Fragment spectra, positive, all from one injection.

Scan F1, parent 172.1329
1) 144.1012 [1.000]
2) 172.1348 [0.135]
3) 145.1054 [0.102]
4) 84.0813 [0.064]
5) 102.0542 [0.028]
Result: The ion is C9H18NO2+. (p = 0.99). RT = 0.4 min.
Possible structures for C9H18NO2 [M]+ (probability): ethyl 1,1-dimethylpyrrolidin-1-ium-2-carboxylate, CCOC(=O)C1CCC[N+]1(C)C (0.20); ethyl 2-(1-methylpyrrolidin-1-ium-1-yl)acetate, CCOC(=O)C[N+]1(C)CCCC1 (0.07); other (0.73)
Assigned peaks: m/z 84.0813 C5H10N+ loss of C4H8O2; m/z 144.1012 C7H14NO2+ loss of C2H4

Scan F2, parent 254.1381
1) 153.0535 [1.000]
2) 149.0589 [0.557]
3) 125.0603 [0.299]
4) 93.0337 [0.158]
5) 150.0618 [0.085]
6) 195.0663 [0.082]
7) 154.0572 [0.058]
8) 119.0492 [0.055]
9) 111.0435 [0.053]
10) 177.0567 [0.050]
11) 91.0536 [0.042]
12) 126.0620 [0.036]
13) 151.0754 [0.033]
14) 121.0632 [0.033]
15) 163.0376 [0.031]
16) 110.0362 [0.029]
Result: The ion is C13H20NO4+. (p = 0.99). RT = 0.5 min.
Assigned peaks: m/z 91.0536 C7H7+; m/z 93.0337 C6H5O+; m/z 111.0435 C6H7O2+; m/z 119.0492 C8H7O+; m/z 125.0603 C7H9O2+; m/z 149.0589 C9H9O2+; m/z 153.0535 C8H9O3+

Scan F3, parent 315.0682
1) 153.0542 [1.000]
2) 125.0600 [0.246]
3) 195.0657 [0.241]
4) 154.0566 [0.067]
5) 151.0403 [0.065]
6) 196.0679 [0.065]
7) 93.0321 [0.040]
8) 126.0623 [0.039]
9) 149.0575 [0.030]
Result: No annotation. RT = 0.7 min

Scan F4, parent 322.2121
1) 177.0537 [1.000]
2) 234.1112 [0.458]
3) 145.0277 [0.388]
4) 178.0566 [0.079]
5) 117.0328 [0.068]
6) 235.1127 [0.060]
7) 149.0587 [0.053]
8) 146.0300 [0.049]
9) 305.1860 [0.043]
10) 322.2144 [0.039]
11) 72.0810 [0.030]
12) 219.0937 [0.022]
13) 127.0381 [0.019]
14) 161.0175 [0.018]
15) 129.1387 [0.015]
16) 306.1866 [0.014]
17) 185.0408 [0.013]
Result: C17H28N3O3+; most likely C17H27N3O3 as [M+H]+. No structure assigned. (p = 0.98). RT = 0.7 min.
Possible structures for C17H27N3O3 [M+H]+ (probability): COc1cc(C=CC(=O)NCCCCNCCCN)ccc1O (0.36); COc1cc(C=CC(=O)NCCCNCCCCN)ccc1O (in silico) (0.13); other (0.51)
Assigned peaks: m/z 117.0328 C8H5O+; m/z 145.0277 C9H5O2+; m/z 149.0587 C9H9O2+; m/z 177.0537 C10H9O3+; m/z 234.1112 C13H16NO3+ loss of C4H12N2; m/z 305.1860 C17H25N2O3+ loss of NH3; m/z 322.2144 C17H28N3O3+ precursor

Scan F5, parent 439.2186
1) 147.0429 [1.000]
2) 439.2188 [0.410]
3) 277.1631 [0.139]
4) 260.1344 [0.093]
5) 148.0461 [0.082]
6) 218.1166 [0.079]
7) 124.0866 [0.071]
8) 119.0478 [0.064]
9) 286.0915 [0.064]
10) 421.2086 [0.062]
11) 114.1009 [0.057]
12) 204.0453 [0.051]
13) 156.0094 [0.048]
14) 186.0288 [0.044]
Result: C20H31N4O7+; most likely C20H30N4O7 as [M+H]+. No structure assigned. (p = 0.95). RT = 1.1 min.
Possible structures for C20H30N4O7 [M+H]+ (probability): N=C(N)NCCCCNC(=O)C=Cc1ccc(OC2OC(CO)C(O)C(O)C2O)cc1 (in silico) (0.20); other (0.80)
Assigned peaks: m/z 119.0478 C8H7O+; m/z 124.0866 C6H10N3+; m/z 147.0429 C9H7O2+; m/z 218.1166 C13H16NO2+; m/z 286.0915 C12H16NO7+; m/z 421.2086 C20H29N4O6+ loss of H2O; m/z 439.2188 C20H31N4O7+ precursor

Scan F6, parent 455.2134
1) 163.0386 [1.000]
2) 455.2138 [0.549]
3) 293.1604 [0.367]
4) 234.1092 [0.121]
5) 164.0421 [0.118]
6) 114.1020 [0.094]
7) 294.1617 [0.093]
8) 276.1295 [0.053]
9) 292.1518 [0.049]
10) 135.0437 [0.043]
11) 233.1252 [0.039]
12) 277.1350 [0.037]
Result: C20H31N4O8+; most likely C20H30N4O8 as [M+H]+. No structure assigned. Likely class: Cinnamic acids and derivatives. (p = 0.97). RT = 1.2 min.
Assigned peaks: m/z 114.1020 C5H12N3+; m/z 135.0437 C8H7O2+; m/z 163.0386 C9H7O3+; m/z 293.1604 C14H21N4O3+; m/z 455.2138 C20H31N4O8+ precursor

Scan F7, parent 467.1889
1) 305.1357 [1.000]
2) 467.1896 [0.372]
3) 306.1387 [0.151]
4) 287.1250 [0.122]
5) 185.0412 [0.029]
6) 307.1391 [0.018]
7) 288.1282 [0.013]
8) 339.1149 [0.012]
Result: C21H32NaO10+; most likely C21H32O10 as [M+Na]+. No structure assigned. (p = 0.98). RT = 1.6 min.
Assigned peaks: m/z 287.1250 C15H20NaO4+; m/z 305.1357 C15H22NaO5+; m/z 467.1896 C21H32NaO10+ precursor

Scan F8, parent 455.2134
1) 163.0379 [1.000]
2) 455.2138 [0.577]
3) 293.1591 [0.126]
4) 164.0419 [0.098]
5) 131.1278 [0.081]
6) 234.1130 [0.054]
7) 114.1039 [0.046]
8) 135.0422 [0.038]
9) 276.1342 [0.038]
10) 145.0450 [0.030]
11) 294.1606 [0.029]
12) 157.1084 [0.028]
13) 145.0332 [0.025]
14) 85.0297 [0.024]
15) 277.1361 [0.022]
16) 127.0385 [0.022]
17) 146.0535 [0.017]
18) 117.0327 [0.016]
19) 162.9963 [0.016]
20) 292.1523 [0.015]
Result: C20H31N4O8+; most likely C20H30N4O8 as [M+H]+. No structure assigned. (p = 0.96). RT = 1.6 min.
Assigned peaks: m/z 131.1278 C5H15N4+; m/z 163.0379 C9H7O3+; m/z 234.1130 C13H16NO3+; m/z 293.1591 C14H21N4O3+; m/z 455.2138 C20H31N4O8+ precursor

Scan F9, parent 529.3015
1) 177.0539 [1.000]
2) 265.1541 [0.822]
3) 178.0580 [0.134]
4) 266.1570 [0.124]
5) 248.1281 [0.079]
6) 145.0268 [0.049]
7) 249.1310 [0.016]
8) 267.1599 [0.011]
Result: The ion is C28H41N4O6+. (p = 0.99). RT = 1.9 min.
Assigned peaks: m/z 177.0539 C10H9O3+; m/z 248.1281 C14H18NO3+; m/z 265.1541 C14H21N2O3+

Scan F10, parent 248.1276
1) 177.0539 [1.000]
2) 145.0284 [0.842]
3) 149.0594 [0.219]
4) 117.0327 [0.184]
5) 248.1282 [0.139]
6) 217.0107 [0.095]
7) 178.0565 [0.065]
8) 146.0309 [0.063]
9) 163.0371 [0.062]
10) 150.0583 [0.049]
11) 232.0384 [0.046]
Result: The ion is C14H18NO3+. (p = 1.00). RT = 2.0 min.
Assigned peaks: m/z 117.0327 C8H5O+; m/z 145.0284 C9H5O2+; m/z 149.0594 C9H9O2+ loss of C5H9NO; m/z 177.0539 C10H9O3+ loss of C4H9N; m/z 248.1282 C14H18NO3+ precursor

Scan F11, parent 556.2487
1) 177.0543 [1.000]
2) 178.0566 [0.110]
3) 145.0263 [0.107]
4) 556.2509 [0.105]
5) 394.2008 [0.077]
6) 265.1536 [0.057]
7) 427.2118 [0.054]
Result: Not annotated. RT = 2.2 min

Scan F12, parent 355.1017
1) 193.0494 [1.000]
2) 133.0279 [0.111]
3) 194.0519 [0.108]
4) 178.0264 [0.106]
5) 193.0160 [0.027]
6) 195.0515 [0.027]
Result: Scopolin, COc1cc2ccc(=O)oc2cc1OC1OC(CO)C(O)C(O)C1O or a close isomer (C16H18O9, [M+H]+). Likely class: Coumarins and derivatives. (p = 0.94). RT = 2.3 min.
Possible structures for C16H18O9 [M+H]+ (probability): Scopolin, COc1cc2ccc(=O)oc2cc1OC1OC(CO)C(O)C(O)C1O (0.31); Magnolioside, COc1cc2oc(=O)ccc2cc1OC1OC(CO)C(O)C(O)C1O (0.05); other (0.64)
Assigned peaks: m/z 133.0279 C8H5O2+; m/z 178.0264 C9H6O4+•; m/z 193.0494 C10H9O4+

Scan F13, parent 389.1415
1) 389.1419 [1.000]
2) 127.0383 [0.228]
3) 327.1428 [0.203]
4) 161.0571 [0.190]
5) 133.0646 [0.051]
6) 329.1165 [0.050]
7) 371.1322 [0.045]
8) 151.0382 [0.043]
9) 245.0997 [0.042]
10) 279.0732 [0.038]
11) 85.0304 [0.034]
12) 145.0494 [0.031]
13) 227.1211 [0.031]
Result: C15H26NaO10+; most likely C15H26O10 as [M+Na]+. No structure assigned. (p = 0.93). RT = 2.7 min.
Possible structures for C15H26O10 [M+Na]+ (probability): CC(C)OC1OC(COC(=O)CC(C)(O)CC(=O)O)C(O)C(O)C1O (0.38); CC(C)OC1OC(CO)C(OC(=O)CC(C)(O)CC(=O)O)C(O)C1O (0.10); other (0.52)
Assigned peaks: m/z 127.0383 C6H7O3+; m/z 133.0646 C9H9O+; m/z 145.0494 C6H9O4+; m/z 151.0382 C8H7O3+; m/z 161.0571 C8H10NaO2+; m/z 371.1322 C15H24NaO9+ loss of H2O; m/z 389.1419 C15H26NaO10+ precursor

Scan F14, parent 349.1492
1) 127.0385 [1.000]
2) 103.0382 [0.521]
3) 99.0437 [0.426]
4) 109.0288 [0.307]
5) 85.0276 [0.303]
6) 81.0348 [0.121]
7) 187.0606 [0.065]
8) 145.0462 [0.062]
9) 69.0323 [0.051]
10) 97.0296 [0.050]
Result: The ion is C15H25O9+. (p = 1.00). RT = 2.7 min.
Possible structures for C15H26O10 [M+H-H2O]+ (probability): CC(C)OC1OC(COC(=O)CC(C)(O)CC(=O)O)C(O)C(O)C1O (0.30); CC(C)OC1OC(CO)C(OC(=O)CC(C)(O)CC(=O)O)C(O)C1O (0.07); other (0.63)
Assigned peaks: m/z 69.0323 C4H5O+; m/z 85.0276 C4H5O2+; m/z 99.0437 C5H7O2+; m/z 103.0382 C4H7O3+; m/z 109.0288 C6H5O2+; m/z 127.0385 C6H7O3+; m/z 187.0606 C8H11O5+

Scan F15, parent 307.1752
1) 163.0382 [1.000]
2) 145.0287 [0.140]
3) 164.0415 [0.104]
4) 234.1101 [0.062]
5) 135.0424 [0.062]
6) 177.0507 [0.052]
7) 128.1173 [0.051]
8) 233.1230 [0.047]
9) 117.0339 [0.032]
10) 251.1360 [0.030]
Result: C15H23N4O3+; most likely C15H22N4O3 as [M+H]+. No structure assigned. (p = 0.94). RT = 2.7 min.
Possible structures for C15H22N4O3 [M+H]+ (probability): CNC(=N)NCCCCNC(=O)C=Cc1ccc(O)c(O)c1 (in silico) (0.12); CN(CCCCNC(=O)C=Cc1ccc(O)c(O)c1)C(=N)N (in silico) (0.05); other (0.83)
Assigned peaks: m/z 128.1173 C6H14N3+; m/z 145.0287 C9H5O2+; m/z 163.0382 C9H7O3+

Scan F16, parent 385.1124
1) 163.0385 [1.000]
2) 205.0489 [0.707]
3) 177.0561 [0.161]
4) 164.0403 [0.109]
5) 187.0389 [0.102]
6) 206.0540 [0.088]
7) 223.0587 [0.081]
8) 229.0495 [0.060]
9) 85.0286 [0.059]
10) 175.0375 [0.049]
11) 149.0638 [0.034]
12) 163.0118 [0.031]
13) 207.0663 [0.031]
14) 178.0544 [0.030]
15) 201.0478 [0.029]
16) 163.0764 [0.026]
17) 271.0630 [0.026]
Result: C17H21O10+; most likely C17H20O10 as [M+H]+. No structure assigned. Likely class: Organooxygen compounds. (p = 0.99). RT = 2.7 min.
Assigned peaks: m/z 85.0286 C4H5O2+; m/z 163.0385 C9H7O3+; m/z 175.0375 C10H7O3+; m/z 187.0389 C11H7O3+; m/z 205.0489 C11H9O4+; m/z 223.0587 C11H11O5+

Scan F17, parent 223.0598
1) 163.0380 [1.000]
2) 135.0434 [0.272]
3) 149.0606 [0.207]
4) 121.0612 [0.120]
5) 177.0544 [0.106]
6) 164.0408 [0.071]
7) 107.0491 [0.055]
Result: C11H11O5+; most likely C11H10O5 as [M+H]+. No structure assigned. (p = 0.88). RT = 2.7 min.
Possible structures for C11H10O5 [M+H]+ (probability): 2-(5-methoxy-3-oxo-1H-2-benzofuran-1-yl)acetic acid, COc1ccc2c(c1)C(=O)OC2CC(=O)O (0.06); 2-(7-hydroxy-2-oxo-3,4-dihydrochromen-4-yl)acetic acid, O=C(O)CC1CC(=O)Oc2cc(O)ccc21 (0.05); other (0.89)
Assigned peaks: m/z 107.0491 C7H7O+; m/z 135.0434 C8H7O2+ loss of C3H4O3; m/z 163.0380 C9H7O3+ loss of C2H4O2; m/z 177.0544 C10H9O3+ loss of CH2O2

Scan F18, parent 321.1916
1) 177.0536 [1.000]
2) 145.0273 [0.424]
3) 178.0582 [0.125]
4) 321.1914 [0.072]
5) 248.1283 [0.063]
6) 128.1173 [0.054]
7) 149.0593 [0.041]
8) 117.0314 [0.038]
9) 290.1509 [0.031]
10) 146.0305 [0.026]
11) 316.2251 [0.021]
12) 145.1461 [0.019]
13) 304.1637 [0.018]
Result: Level 3: related to the [M+H]+ ion of Feruloyl agmatine, COc1cc(C=CC(=O)NCCCCN=C(N)N)ccc1O, with +CH2 (+14.0157 Da). So [M+H]+ of C16H24N4O3. Most simply one more CH2 (methylated form or homolog), position undetermined. The formula is firmer than the structure. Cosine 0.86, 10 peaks. RT = 2.8 min.
Assigned peaks: m/z 128.1173 C6H14N3+; m/z 145.0273 C9H5O2+; m/z 149.0593 C9H9O2+; m/z 177.0536 C10H9O3+; m/z 248.1283 C14H18NO3+ loss of C2H7N3; m/z 304.1637 C16H22N3O3+ loss of NH3; m/z 321.1914 C16H25N4O3+ precursor

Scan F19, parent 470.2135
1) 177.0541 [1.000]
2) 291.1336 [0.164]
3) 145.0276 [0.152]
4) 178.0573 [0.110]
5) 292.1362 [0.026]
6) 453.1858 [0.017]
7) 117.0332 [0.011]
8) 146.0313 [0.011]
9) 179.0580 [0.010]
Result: The ion is C21H32N3O9+. (p = 0.91). RT = 2.9 min.
Possible structures for C21H28N2O9 [M+NH4]+ (probability): COc1cc(C=CC(=O)NC2CCCNC2=O)ccc1OC1OC(CO)C(O)C(O)C1O (in silico) (0.13); other (0.87)
Assigned peaks: m/z 145.0276 C9H5O2+; m/z 177.0541 C10H9O3+; m/z 291.1336 C15H19N2O4+

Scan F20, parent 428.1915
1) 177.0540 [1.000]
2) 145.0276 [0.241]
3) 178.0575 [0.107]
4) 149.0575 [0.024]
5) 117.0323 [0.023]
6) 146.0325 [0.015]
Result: The ion is C20H30NO9+. (p = 0.94). RT = 3.0 min.
Assigned peaks: m/z 145.0276 C9H5O2+; m/z 177.0540 C10H9O3+

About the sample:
Source given for the study: food metagenome
Instrument: maXis
Study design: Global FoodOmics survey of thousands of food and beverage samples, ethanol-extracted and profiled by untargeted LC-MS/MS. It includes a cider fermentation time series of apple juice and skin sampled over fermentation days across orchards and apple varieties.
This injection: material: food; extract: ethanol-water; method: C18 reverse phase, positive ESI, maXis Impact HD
Study: GFOP - Food - Plate1-26;28
